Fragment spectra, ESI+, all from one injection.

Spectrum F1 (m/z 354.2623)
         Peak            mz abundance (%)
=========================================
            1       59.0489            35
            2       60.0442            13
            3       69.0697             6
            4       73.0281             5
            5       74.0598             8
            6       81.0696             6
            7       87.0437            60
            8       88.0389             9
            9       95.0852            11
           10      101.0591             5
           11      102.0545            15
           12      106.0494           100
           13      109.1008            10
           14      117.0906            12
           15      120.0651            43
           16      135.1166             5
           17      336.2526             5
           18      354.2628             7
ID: Ion C20H36NO4+, likely [M+H]+ of C20H35NO4; structure open. Elutes at 9.9 min.
Assigned peaks: m/z 59.0489 C3H7O+; m/z 60.0442 C2H6NO+; m/z 69.0697 C5H9+; m/z 73.0281 C3H5O2+; m/z 74.0598 C3H8NO+; m/z 81.0696 C6H9+; m/z 87.0437 C4H7O2+; m/z 88.0389 C3H6NO2+; m/z 95.0852 C7H11+; m/z 101.0591 C5H9O2+; m/z 102.0545 C4H8NO2+; m/z 106.0494 C3H8NO3+; m/z 109.1008 C8H13+; m/z 117.0906 C6H13O2+; m/z 120.0651 C4H10NO3+; m/z 135.1166 C10H15+; m/z 336.2526 C20H34NO3+; m/z 354.2628 precursor

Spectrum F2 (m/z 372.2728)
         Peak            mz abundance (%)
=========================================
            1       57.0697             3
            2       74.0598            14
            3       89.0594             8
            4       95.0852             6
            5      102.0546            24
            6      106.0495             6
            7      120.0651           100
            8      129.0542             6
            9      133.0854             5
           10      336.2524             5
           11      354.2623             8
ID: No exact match. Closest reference: 3-hydroxytetradecanoyl threonine, CCCCCCCCCCCC(O)CC(=O)NC(C(=O)O)C(C)O ([M+H]+ 346.2588), shifted by +26.0157 (+C2H2). So [M+H]+ of C20H37NO5. Likely change: C2H2 more (two carbons and a double bond). The link is tentative. Elutes at 10.0 min.
Assigned peaks: m/z 57.0697 C4H9+; m/z 74.0598 C3H8NO+; m/z 95.0852 C7H11+; m/z 102.0546 C4H8NO2+; m/z 120.0651 C4H10NO3+; m/z 336.2524 C20H34NO3+; m/z 354.2623 C20H36NO4+

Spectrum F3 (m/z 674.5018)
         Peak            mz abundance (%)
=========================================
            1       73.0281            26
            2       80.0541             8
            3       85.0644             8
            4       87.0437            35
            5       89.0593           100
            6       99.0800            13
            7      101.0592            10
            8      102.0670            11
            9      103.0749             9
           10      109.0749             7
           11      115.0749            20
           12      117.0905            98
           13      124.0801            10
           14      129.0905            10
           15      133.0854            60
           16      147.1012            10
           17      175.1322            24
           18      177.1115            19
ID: Ion C33H72NO12+, likely [M+NH4]+ of C33H68O12; structure open. Class: Organooxygen compounds. Elutes at 10.0 min.
Assigned peaks: m/z 73.0281 C3H5O2+; m/z 85.0644 C5H9O+; m/z 87.0437 C4H7O2+; m/z 89.0593 C4H9O2+; m/z 99.0800 C6H11O+; m/z 101.0592 C5H9O2+; m/z 103.0749 C5H11O2+; m/z 115.0749 C6H11O2+; m/z 117.0905 C6H13O2+; m/z 129.0905 C7H13O2+; m/z 147.1012 C7H15O3+; m/z 175.1322 C9H19O3+; m/z 177.1115 C8H17O4+

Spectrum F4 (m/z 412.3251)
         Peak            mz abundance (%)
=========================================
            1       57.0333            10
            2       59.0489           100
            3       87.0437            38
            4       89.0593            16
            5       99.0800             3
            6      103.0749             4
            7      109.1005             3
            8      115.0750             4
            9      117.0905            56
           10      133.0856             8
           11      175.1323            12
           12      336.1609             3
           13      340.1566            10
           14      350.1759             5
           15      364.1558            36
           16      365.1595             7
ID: Ion C20H46NO7+, likely [M+NH4]+ of C20H42O7; structure open. Elutes at 10.1 min.
Assigned peaks: m/z 57.0333 C3H5O+; m/z 59.0489 C3H7O+; m/z 87.0437 C4H7O2+; m/z 89.0593 C4H9O2+; m/z 117.0905 C6H13O2+; m/z 175.1323 C9H19O3+
Possible structures for C20H42O7 [M+NH4]+ (probability): CCOC(C)COC(C)COC(C)COC(C)COC(C)COC(C)CO (11%); CCOCC(C)OCC(C)OCC(C)OCC(C)OCC(C)OCC(C)O (11%); something else (78%)

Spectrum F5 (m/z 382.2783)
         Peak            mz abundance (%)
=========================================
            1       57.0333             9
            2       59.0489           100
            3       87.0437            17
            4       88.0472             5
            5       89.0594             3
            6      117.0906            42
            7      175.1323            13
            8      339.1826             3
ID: Ion C18H40NO7+, likely [M+NH4]+ of C18H36O7; structure open. Elutes at 10.4 min.
Assigned peaks: m/z 57.0333 C3H5O+; m/z 59.0489 C3H7O+; m/z 87.0437 C4H7O2+; m/z 117.0906 C6H13O2+; m/z 175.1323 C9H19O3+

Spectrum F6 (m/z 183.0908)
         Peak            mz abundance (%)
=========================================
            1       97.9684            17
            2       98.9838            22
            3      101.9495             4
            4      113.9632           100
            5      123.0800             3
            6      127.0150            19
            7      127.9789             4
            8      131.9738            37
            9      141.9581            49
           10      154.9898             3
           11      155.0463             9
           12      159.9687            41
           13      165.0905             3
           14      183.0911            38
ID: No confident match or formula. Elutes at 10.4 min.

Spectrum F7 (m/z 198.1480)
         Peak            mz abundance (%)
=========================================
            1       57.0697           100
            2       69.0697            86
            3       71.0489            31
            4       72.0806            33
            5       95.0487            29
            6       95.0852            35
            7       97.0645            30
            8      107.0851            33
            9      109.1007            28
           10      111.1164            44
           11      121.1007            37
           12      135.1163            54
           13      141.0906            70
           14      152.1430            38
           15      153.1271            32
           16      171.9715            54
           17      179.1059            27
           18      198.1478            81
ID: Ion formula C11H20NO2+; adduct and structure open. Elutes at 10.4 min.
Assigned peaks: m/z 57.0697 C4H9+; m/z 69.0697 C5H9+; m/z 71.0489 C4H7O+; m/z 72.0806 C4H10N+; m/z 95.0487 C6H7O+; m/z 95.0852 C7H11+; m/z 97.0645 C6H9O+; m/z 107.0851 C8H11+; m/z 109.1007 C8H13+; m/z 111.1164 C8H15+; m/z 121.1007 C9H13+; m/z 135.1163 C10H15+; m/z 141.0906 C8H13O2+; m/z 152.1430 C10H18N+; m/z 153.1271 C10H17O+; m/z 198.1478 precursor

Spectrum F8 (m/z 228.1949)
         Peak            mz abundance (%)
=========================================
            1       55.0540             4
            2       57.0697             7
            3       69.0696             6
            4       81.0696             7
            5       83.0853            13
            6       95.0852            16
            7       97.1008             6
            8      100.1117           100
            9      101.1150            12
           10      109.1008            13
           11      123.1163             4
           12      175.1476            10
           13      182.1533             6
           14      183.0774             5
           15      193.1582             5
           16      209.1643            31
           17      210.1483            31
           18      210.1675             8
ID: Ion formula C13H26NO2+; adduct and structure open. Elutes at 10.4 min.
Assigned peaks: m/z 55.0540 C4H7+; m/z 57.0697 C4H9+; m/z 69.0696 C5H9+; m/z 81.0696 C6H9+; m/z 83.0853 C6H11+; m/z 95.0852 C7H11+; m/z 97.1008 C7H13+; m/z 100.1117 C6H14N+; m/z 109.1008 C8H13+; m/z 175.1476 C13H19+; m/z 182.1533 C11H20NO+; m/z 193.1582 C13H21O+

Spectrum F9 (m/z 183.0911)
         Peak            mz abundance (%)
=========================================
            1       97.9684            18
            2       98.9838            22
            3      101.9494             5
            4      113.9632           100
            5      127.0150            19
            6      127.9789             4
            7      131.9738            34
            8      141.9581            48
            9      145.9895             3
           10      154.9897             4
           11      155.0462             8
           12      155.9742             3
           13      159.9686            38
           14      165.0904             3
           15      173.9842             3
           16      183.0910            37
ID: Not annotated. Elutes at 10.4 min.

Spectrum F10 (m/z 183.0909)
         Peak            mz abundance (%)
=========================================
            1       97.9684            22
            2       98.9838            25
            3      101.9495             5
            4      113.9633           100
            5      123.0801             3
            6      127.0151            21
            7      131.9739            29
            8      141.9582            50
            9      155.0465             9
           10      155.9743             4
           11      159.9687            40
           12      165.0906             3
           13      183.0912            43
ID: No confident match or formula. Elutes at 10.5 min.

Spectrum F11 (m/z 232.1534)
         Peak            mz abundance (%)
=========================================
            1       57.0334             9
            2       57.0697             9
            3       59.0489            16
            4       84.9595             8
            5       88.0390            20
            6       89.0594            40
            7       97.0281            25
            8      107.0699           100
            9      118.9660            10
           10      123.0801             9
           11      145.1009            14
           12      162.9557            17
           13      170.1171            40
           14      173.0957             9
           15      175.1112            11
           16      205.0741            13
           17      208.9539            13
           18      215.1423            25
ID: Ion formula C11H22NO4+; adduct and structure open. Elutes at 10.6 min.
Assigned peaks: m/z 57.0334 C3H5O+; m/z 57.0697 C4H9+; m/z 59.0489 C3H7O+; m/z 89.0594 C4H9O2+; m/z 97.0281 C5H5O2+; m/z 107.0699 C4H11O3+; m/z 123.0801 C8H11O+; m/z 170.1171 C9H16NO2+

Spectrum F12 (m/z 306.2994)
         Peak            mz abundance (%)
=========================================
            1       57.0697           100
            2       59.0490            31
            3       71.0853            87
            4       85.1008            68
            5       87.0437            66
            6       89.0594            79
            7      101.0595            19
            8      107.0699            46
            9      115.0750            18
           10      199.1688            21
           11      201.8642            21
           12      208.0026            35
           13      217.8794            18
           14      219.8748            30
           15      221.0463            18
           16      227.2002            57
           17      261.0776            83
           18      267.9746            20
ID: Ion C17H40NO3+, likely [M+NH4]+ of C17H36O3; structure open. Elutes at 10.6 min.
Assigned peaks: m/z 57.0697 C4H9+; m/z 59.0490 C3H7O+; m/z 71.0853 C5H11+; m/z 85.1008 C6H13+; m/z 87.0437 C4H7O2+; m/z 101.0595 C5H9O2+; m/z 107.0699 C4H11O3+; m/z 115.0750 C6H11O2+

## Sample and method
Species: Archangium primigenium
Mass spectrometer: Orbitrap Fusion
This injection: method: Orbitrap Fusion
Dataset: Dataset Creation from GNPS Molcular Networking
Tags: Archangium
MassIVE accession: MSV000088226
